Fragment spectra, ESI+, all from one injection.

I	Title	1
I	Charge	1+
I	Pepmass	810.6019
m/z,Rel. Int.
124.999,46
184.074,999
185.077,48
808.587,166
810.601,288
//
PC 38:4, C46H84NO8P, [M+H]+; phosphatidylcholine by its class-specific fragments. Retention 11.8 min.

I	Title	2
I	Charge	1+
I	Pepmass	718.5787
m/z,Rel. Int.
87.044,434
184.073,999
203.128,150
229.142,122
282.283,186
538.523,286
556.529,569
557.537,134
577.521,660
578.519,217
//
Level 3: PC O-32:1 | C40H80NO7P | [M+H]+. Only the total of carbons and double bonds is known. Retention 11.9 min.

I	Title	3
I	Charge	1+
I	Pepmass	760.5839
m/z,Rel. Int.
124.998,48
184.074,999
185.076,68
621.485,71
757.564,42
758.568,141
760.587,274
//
phosphatidylcholine; PC 34:1; C42H82NO8P; [M+H]+. Only the total of carbons and double bonds is known. Retention 11.8 min.

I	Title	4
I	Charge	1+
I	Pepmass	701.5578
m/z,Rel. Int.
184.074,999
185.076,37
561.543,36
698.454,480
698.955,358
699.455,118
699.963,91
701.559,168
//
Level 3: SM 34:2;O2 | C39H77N2O6P | [M+H]+. Retention 11.6 min.

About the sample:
Species: Mus musculus
Mass spectrometer: Bruker impact HD (Q-TOF)
Sample: time: embryonic day 17.5; material: maternal small intestine
Project: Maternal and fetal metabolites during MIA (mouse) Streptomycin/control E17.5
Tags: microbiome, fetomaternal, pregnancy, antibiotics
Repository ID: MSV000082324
